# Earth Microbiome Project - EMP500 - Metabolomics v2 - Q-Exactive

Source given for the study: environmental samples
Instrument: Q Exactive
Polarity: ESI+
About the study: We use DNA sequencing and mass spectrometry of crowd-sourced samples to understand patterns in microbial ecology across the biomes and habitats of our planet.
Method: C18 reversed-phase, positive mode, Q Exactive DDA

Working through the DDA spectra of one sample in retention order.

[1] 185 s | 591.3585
strong (>30%): 89.0598 [C4H9O2+] 133.0859 [C6H13O3+]
medium (5-30%): 87.0441 [C4H7O2+] 177.1122 [C8H17O4+]
weak (<5%): 131.0703 [C6H11O3+]
Annotation?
C26H54O14, seen as [M+H]+. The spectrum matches HO-PEG13-OH, OCCOCCOCCOCCOCCOCCOCCOCCOCCOCCOCCOCCOCCO (MSI level 2).

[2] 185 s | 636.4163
strong (>30%): 89.0598 [C4H9O2+] 133.0859 [C6H13O3+]
medium (5-30%): 87.0441 [C4H7O2+] 90.0630 134.0892 177.1121 [C8H17O4+]
Annotation?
Ion C28H62NO14+, likely [M+NH4]+ of C28H58O14; structure open. Likely class: Organooxygen compounds.
Possible structures for C28H58O14 [M+NH4]+ (probability): 0.19 CCOCCOCCOCCOCCOCCOCCOCCOCCOCCOCCOCCOCCOCCO; 0.13 OCCOCCOCCOCCOCCOCCOCCCCOCCOCCOCCOCCOCCOCCO (in silico); 0.68 something else

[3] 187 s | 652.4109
strong (>30%): 89.0598 [C4H9O2+] 133.0859 [C6H13O3+]
medium (5-30%): 87.0442 [C4H7O2+] 177.1122 [C8H17O4+]
weak (<5%): 131.0701 [C6H11O3+]
Best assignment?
Tentative: HO-PEG14-OH (C28H58O15, [M+NH4]+), OCCOCCOCCOCCOCCOCCOCCOCCOCCOCCOCCOCCOCCOCCO, or a close isomer.

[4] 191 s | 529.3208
strong (>30%): 87.0441 [C4H7O2+] 89.0597 [C4H9O2+] 133.0860 [C6H13O3+]
medium (5-30%): 73.0651 [C4H9O+] 117.0912 [C6H13O2+] 131.0705 [C6H11O3+] 177.1120 [C8H17O4+]
Which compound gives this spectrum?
Ion formula C24H49O12+; adduct and structure open.
Possible structures (probability): 0.25 dodecaethylene glycol, OCCOCCOCCOCCOCCOCCOCCOCCOCCOCCOCCOCCO as [M+H-H2O]+; 0.23 C=COCCOCCOCCOCCOCCOCCOCCOCCOCCOCCOCCO as [M+H]+; 0.09 CCOCCOCCOCCOCCOCCOCCOCCOCCOCCOCCC(=O)OC as [M+H]+; 0.04 18-Crown-6, C1COCCOCCOCCOCCOCCO1 as [2M+H]+; 0.03 C1COCCOCCOCCOCCOCCOCCOCCOCCOCCOCCOCCO1 as [M+H]+; 0.36 something else

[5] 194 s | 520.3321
strong (>30%): 89.0597 [C4H9O2+] 133.0859 [C6H13O3+]
medium (5-30%): 87.0441 [C4H7O2+] 177.1121 [C8H17O4+]
Annotation?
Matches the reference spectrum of undecaethylene glycol. Formula C22H46O12, ion [M+NH4]+, structure OCCOCCOCCOCCOCCOCCOCCOCCOCCOCCOCCO.

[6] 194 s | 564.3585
strong (>30%): 89.0598 [C4H9O2+] 133.0859 [C6H13O3+]
medium (5-30%): 87.0441 [C4H7O2+] 177.1121 [C8H17O4+]
weak (<5%): 131.0703 [C6H11O3+]
Identity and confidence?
Level 2: dodecaethylene glycol | C24H50O13 | [M+NH4]+ | C(O)COCCOCCOCCOCCOCCOCCOCCOCCOCCOCCOCCO

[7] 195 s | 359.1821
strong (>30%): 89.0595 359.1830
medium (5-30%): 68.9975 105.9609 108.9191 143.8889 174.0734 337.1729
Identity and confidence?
No confident match or formula.

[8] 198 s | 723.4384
strong (>30%): 89.0598 [C4H9O2+] 133.0858 [C6H13O3+]
medium (5-30%): 87.0442 [C4H7O2+] 91.8654 131.0699 [C6H11O3+] 177.1122 [C8H17O4+]
weak (<5%): 80.8744 104.1159 107.0702 131.0602
Identity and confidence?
Best structure, with high confidence: HO-PEG16-OH, OCCOCCOCCOCCOCCOCCOCCOCCOCCOCCOCCOCCOCCOCCOCCOCCO (C32H66O17, [M+H]+).
Possible structures for C32H66O17 [M+H]+ (probability): 0.95 HO-PEG16-OH, OCCOCCOCCOCCOCCOCCOCCOCCOCCOCCOCCOCCOCCOCCOCCOCCO; 0.05 something else

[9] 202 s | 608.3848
strong (>30%): 89.0598 [C4H9O2+] 133.0860 [C6H13O3+]
medium (5-30%): 87.0442 [C4H7O2+] 177.1122 [C8H17O4+]
weak (<5%): 131.0703
Annotation?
Level 3: C26H54O14 | [M+NH4]+ | HO-PEG13-OH or isomer | OCCOCCOCCOCCOCCOCCOCCOCCOCCOCCOCCOCCOCCO

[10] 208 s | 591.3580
strong (>30%): 89.0598 [C4H9O2+] 133.0858 [C6H13O3+]
medium (5-30%): 87.0442 [C4H7O2+] 177.1120 [C8H17O4+]
weak (<5%): 131.0704 [C6H11O3+]
Identity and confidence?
Putatively HO-PEG13-OH (C26H54O14, [M+H]+): OCCOCCOCCOCCOCCOCCOCCOCCOCCOCCOCCOCCOCCO

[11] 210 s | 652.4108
strong (>30%): 89.0598 [C4H9O2+] 133.0859 [C6H13O3+]
medium (5-30%): 87.0441 [C4H7O2+] 177.1120 [C8H17O4+]
weak (<5%): 131.0700 [C6H11O3+]
Annotation?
C28H58O15, [M+NH4]+: HO-PEG14-OH or an isomer (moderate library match). OCCOCCOCCOCCOCCOCCOCCOCCOCCOCCOCCOCCOCCOCCO

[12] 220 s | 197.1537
strong (>30%): 127.0754 [C7H11O2+ (loss of C5H10)]
medium (5-30%): 57.0339 [C3H5O+] 71.0495 [C4H7O+] 81.0701 [C6H9+] 85.0286 [C4H5O2+] 85.0648 [C5H9O+] 89.0596 95.0855 [C7H11+] 99.0805 [C6H11O+ (loss of C6H10O)] 109.0648 [C7H9O+ (loss of C5H12O)] 121.1014 [C9H13+ (loss of C3H8O2)] 123.0805 [C8H11O+ (loss of C4H10O)] 137.0590 137.0958 [C9H13O+ (loss of C3H8O)] 139.1116 [C9H15O+ (loss of C3H6O)] 155.1066 [C9H15O2+ (loss of C3H6)] 179.1068 197.1536 [precursor]
Annotation?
Ion formula C12H21O2+; adduct and structure open.

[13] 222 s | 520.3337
strong (>30%): 89.0598 [C4H9O2+] 133.0859 [C6H13O3+]
medium (5-30%): 87.0442 [C4H7O2+] 177.1123 [C8H17O4+]
weak (<5%): 73.0651 [C4H9O+] 107.0704 110.9204 131.0702 [C6H11O3+] 144.8155 253.2971 320.9444 445.7657 503.3038
What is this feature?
Putatively undecaethylene glycol (C22H46O12, [M+NH4]+): C(COCCOCCOCCOCCOCCOCCOCCO)OCCOCCOCCO Regioisomers cannot be ruled out by MS2.

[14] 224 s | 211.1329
strong (>30%): 151.1117 [C10H15O+ (loss of C2H4O2)]
medium (5-30%): 69.0702 [C5H9+] 97.0648 [C6H9O+] 107.0856 [C8H11+] 109.0647 [C7H9O+] 109.1013 [C8H13+] 113.0596 [C6H9O2+ (loss of C6H10O)] 115.0753 [C6H11O2+ (loss of C6H8O)] 119.0856 [C9H11+ (loss of C3H8O3)] 123.0802 [C8H11O+ (loss of C4H8O2)] 123.1166 [C9H15+ (loss of C3H4O3)] 135.0807 [C9H11O+ (loss of C3H8O2)] 147.1168 [C11H15+ (loss of CH2O2 + H2O)] 165.1276 [C11H17O+ (loss of CH2O2)] 175.1117 [C12H15O+ (loss of 2 H2O)] 193.1223 [C12H17O2+ (loss of H2O)] 211.1329 [precursor]
weak (<5%): 133.1009 [C10H13+ (loss of C2H6O3)]
What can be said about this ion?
Ion C12H19O3+, likely [M+H]+ of C12H18O3; structure open.

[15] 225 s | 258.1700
strong (>30%): 111.0806 [C7H11O+] 113.0598 [C6H9O2+] 223.1328 [C13H19O3+ (loss of H2O + NH3)] 241.1435 [C13H21O4+ (loss of NH3)]
medium (5-30%): 51.0348 121.1008 [C9H13+] 195.1375 [C12H19O2+ (loss of CH5NO2)] 205.1224 [C13H17O2+ (loss of 2 H2O + NH3)] 240.2319
Which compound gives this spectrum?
Ion formula C13H24NO4+; adduct and structure open. Likely class: Lactones.

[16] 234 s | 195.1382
strong (>30%): 121.1012 [C9H13+ (loss of C3H6O2)] 137.0961 [C9H13O+ (loss of C3H6O)] 195.1364 [precursor]
medium (5-30%): 85.0649 [C5H9O+] 93.0700 [C7H9+] 107.0855 [C8H11+ (loss of C4H8O2)] 109.1012 [C8H13+ (loss of C4H6O2)] 111.0804 [C7H11O+ (loss of C5H8O)] 119.0855 [C9H11+ (loss of C3H8O2)] 135.1168 [C10H15+ (loss of C2H4O2)] 149.1325 [C11H17+ (loss of CH2O2)] 177.1274 [C12H17O+ (loss of H2O)]
weak (<5%): 159.1167 [C12H15+ (loss of 2 H2O)]
What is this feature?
Ion formula C12H19O2+; adduct and structure open.

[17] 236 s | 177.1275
strong (>30%): 107.0856 [C8H11+ (loss of C4H6O)] 119.0857 [C9H11+ (loss of C3H6O)] 121.1013 [C9H13+ (loss of C3H4O)] 149.1325 [C11H17+ (loss of CO)] 159.1169 [C12H15+ (loss of H2O)] 177.1275 [precursor]
medium (5-30%): 69.0339 [C4H5O+] 89.0598 91.0542 [C7H7+ (loss of C5H10O)] 93.0699 [C7H9+ (loss of C5H8O)] 105.0699 [C8H9+ (loss of C4H8O)] 131.0856 [C10H11+ (loss of C2H6O)] 133.1011 [C10H13+ (loss of C2H4O)] 135.1168 [C10H15+ (loss of C2H2O)] 144.0936
weak (<5%): 79.0544 [C6H7+ (loss of C6H10O)] 95.0856 [C7H11+ (loss of C5H6O)] 135.0802 [C9H11O+ (loss of C3H6)]
Which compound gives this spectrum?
Ion formula C12H17O+; adduct and structure open.

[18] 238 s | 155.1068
strong (>30%): 67.0546 [C5H7+ (loss of C4H8O2)] 71.0858 [C5H11+ (loss of C4H4O2)] 72.9374 85.0285 [C4H5O2+ (loss of C5H10)] 95.0855 [C7H11+ (loss of C2H4O2)] 109.1012 [C8H13+ (loss of CH2O2)] 113.9637 131.9742
medium (5-30%): 55.0548 [C4H7+] 71.0494 [C4H7O+ (loss of C5H8O)] 81.0701 [C6H9+ (loss of C3H6O2)] 90.9477 93.0700 [C7H9+ (loss of C2H6O2)] 95.0492 [C6H7O+ (loss of C3H8O)] 99.0804 [C6H11O+ (loss of C3H4O)] 119.0856 [C9H11+ (loss of 2 H2O)] 127.1119 [C8H15O+ (loss of CO)] 137.0960 [C9H13O+ (loss of H2O)]
Identity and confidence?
Ion formula C9H15O2+; adduct and structure open.

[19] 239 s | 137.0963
strong (>30%): 57.0704 [C4H9+ (loss of C5H4O)] 67.0546 [C5H7+ (loss of C4H6O)] 95.0856 [C7H11+ (loss of C2H2O)] 137.0961 [precursor]
medium (5-30%): 56.9653 69.0339 [C4H5O+ (loss of C5H8)] 79.0544 [C6H7+ (loss of C3H6O)] 80.9466 81.0701 [C6H9+ (loss of C3H4O)] 91.0543 [C7H7+ (loss of C2H6O)] 93.0699 [C7H9+ (loss of C2H4O)] 95.0492 [C6H7O+ (loss of C3H6)] 109.0648 [C7H9O+ (loss of C2H4)] 109.1013 [C8H13+ (loss of CO)] 119.0857 [C9H11+ (loss of H2O)]
weak (<5%): 55.0547 [C4H7+ (loss of C5H6O)] 59.0496 [C3H7O+ (loss of C6H6)] 122.0727
Annotation?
Ion formula C9H13O+; adduct and structure open.

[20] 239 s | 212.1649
strong (>30%): 83.0857 [C6H11+] 149.1328 [C11H17+ (loss of CH5NO2)] 166.1590 [C11H20N+ (loss of CH2O2)] 212.1645 [precursor]
medium (5-30%): 67.0546 [C5H7+] 69.0703 [C5H9+] 81.0700 [C6H9+] 93.0700 [C7H9+] 97.0648 [C6H9O+] 100.0758 [C5H10NO+] 107.0855 [C8H11+] 109.1011 [C8H13+] 111.0805 [C7H11O+] 121.1013 [C9H13+ (loss of C3H9NO2)] 129.0115 159.1171 [C12H15+ (loss of 2 H2O + NH3)] 167.1432 [C11H19O+ (loss of CH3NO)] 184.1699 [C11H22NO+ (loss of CO)]
Which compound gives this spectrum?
Ion formula C12H22NO2+; adduct and structure open.
Possible structures (probability): 0.16 azacyclotridecane-2,13-dione, O=C1CCCCCCCCCCC(=O)N1 as [M+H]+; 0.09 12-amino-12-oxododecanoic acid, NC(=O)CCCCCCCCCCC(=O)O as [M+H-H2O]+ (in silico); 0.75 something else

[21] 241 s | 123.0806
strong (>30%): 81.0701 [C6H9+ (loss of C2H2O)] 123.0805 [precursor]
medium (5-30%): 67.0546 [C5H7+ (loss of C3H4O)] 72.9374 79.0182 [C5H3O+ (loss of C3H8)] 90.9478 95.0856 [C7H11+ (loss of CO)]
weak (<5%): 55.0547 [C4H7+ (loss of C4H4O)] 55.9348 56.9652 57.0704 [C4H9+ (loss of C4H2O)] 79.0543 [C6H7+ (loss of C2H4O)] 95.0491 [C6H7O+ (loss of C2H4)] 99.9481 100.0243 108.9583 113.9641 118.0348
Annotation?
Ion C8H11O+, likely [M+H]+ of C8H10O; structure open.
Possible structures for C8H10O [M+H]+ (probability): 0.13 4-Ethylphenol, CCc1ccc(O)cc1; 0.07 1-Phenylethanol, CC(O)c1ccccc1; 0.04 2-Ethylphenol, CCc1ccccc1O; 0.03 2-Methylbenzyl alcohol, Cc1ccccc1CO; 0.73 something else

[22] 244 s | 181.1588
strong (>30%): 55.0547 [C4H7+] 69.0703 [C5H9+] 81.0701 [C6H9+] 83.0857 [C6H11+ (loss of C6H10O)] 93.0699 [C7H9+ (loss of C5H12O)] 95.0855 [C7H11+ (loss of C5H10O)] 97.1013 [C7H13+ (loss of C5H8O)] 107.0856 [C8H11+ (loss of C4H10O)] 121.1012 [C9H13+ (loss of C3H8O)] 163.1482 [C12H19+ (loss of H2O)] 181.1584 [precursor]
medium (5-30%): 57.0704 [C4H9+] 79.0545 [C6H7+] 85.0649 [C5H9O+ (loss of C7H12)] 97.0648 [C6H9O+ (loss of C6H12)] 109.1013 [C8H13+ (loss of C4H8O)] 111.0804 [C7H11O+ (loss of C5H10)] 123.0805 [C8H11O+ (loss of C4H10)]
Which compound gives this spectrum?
Ion formula C12H21O+; adduct and structure open.

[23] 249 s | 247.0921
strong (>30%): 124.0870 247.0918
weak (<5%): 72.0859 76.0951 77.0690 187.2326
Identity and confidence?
Unassigned.

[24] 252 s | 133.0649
strong (>30%): 105.0699 [C8H9+ (loss of CO)] 133.0648 [precursor]
medium (5-30%): 79.0544 [C6H7+ (loss of C3H2O)] 103.0542 [C8H7+ (loss of CH2O)] 123.0804
weak (<5%): 95.0491
What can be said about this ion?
Ion formula C9H9O+; adduct and structure open. Likely class: Benzene and substituted derivatives.

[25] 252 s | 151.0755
strong (>30%): 107.0855 [C8H11+ (loss of CO2)]
medium (5-30%): 91.0542 [C7H7+ (loss of C2H4O2)] 105.0699 [C8H9+ (loss of CH2O2)] 109.0648 [C7H9O+ (loss of C2H2O)] 133.0647 [C9H9O+ (loss of H2O)] 151.0753 [precursor]
weak (<5%): 79.0544 [C6H7+ (loss of C3H4O2)]
Best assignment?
Ion C9H11O2+, likely [M+H]+ of C9H10O2; structure open.
Possible structures for C9H10O2 [M+H]+ (probability): 0.23 3,4-Dimethylbenzoic acid, Cc1ccc(C(=O)O)cc1C; 0.09 Hydrocinnamic acid, O=C(O)CCc1ccccc1; 0.08 3,5-dimethylbenzoic acid, Cc1cc(C)cc(C(=O)O)c1; 0.07 2,3-dimethylbenzoic acid, Cc1cccc(C(=O)O)c1C; 0.05 2,4-dimethylbenzoic acid, Cc1ccc(C(=O)O)c(C)c1; 0.48 something else

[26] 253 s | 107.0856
strong (>30%): 91.0543 [C7H7+ (loss of CH4)] 105.0699 107.0855 [precursor]
medium (5-30%): 65.0390 [C5H5+ (loss of C3H6)] 79.0545 [C6H7+ (loss of C2H4)]
weak (<5%): 97.0078
Which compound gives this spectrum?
Ion formula C8H11+; adduct and structure open.

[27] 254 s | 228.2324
strong (>30%): 183.1743 [C12H23O+ (loss of C2H7N)] 228.2322 [precursor]
medium (5-30%): 57.0704 [C4H9+] 67.0545 [C5H7+] 95.0855 [C7H11+] 109.1010 [C8H13+] 127.1120 [C8H15O+]
weak (<5%): 81.0700 [C6H9+] 85.0650
Which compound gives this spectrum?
Ion formula C14H30NO+; adduct and structure open.

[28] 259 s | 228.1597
strong (>30%): 154.0863 [C8H12NO2+ (loss of C4H10O)] 172.0968 [C8H14NO3+ (loss of C4H8)] 228.1595 [precursor]
medium (5-30%): 57.0704 [C4H9+] 86.0965 [C5H12N+] 126.0913 [C7H12NO+] 141.0910 [C8H13O2+ (loss of C4H9NO)] 144.1019 [C7H14NO2+ (loss of C5H8O)] 182.1539 [C11H20NO+ (loss of CH2O2)] 200.1644 [C11H22NO2+ (loss of CO)]
weak (<5%): 69.0702 [C5H9+] 84.0809 [C5H10N+] 85.0887 97.0648 [C6H9O+] 99.0804 [C6H11O+] 112.0757 [C6H10NO+] 114.0551 [C5H8NO2+] 210.1488 [C12H20NO2+ (loss of H2O)]
What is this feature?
Ion formula C12H22NO3+; adduct and structure open.

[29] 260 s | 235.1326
strong (>30%): 207.1380 [C13H19O2+ (loss of CO)] 235.1327 [precursor]
medium (5-30%): 57.0704 [C4H9+] 83.0494 [C5H7O+] 107.0856 [C8H11+] 111.0442 [C6H7O2+] 119.0854 [C9H11+] 121.1012 [C9H13+] 133.0649 [C9H9O+] 147.1164 [C11H15+ (loss of C3H4O3)] 151.0752 [C9H11O2+ (loss of C5H8O)] 161.0598 [C10H9O2+ (loss of C4H10O)] 161.1324 [C12H17+ (loss of C2H2O3)] 171.1166 [C13H15+ (loss of CH2O2 + H2O)] 173.1325 [C13H17+ (loss of CH2O3)] 179.0704 [C10H11O3+ (loss of C4H8)] 189.1275 [C13H17O+ (loss of CH2O2)] 217.1234 [C14H17O2+ (loss of H2O)]
Identity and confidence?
Ion formula C14H19O3+; adduct and structure open.
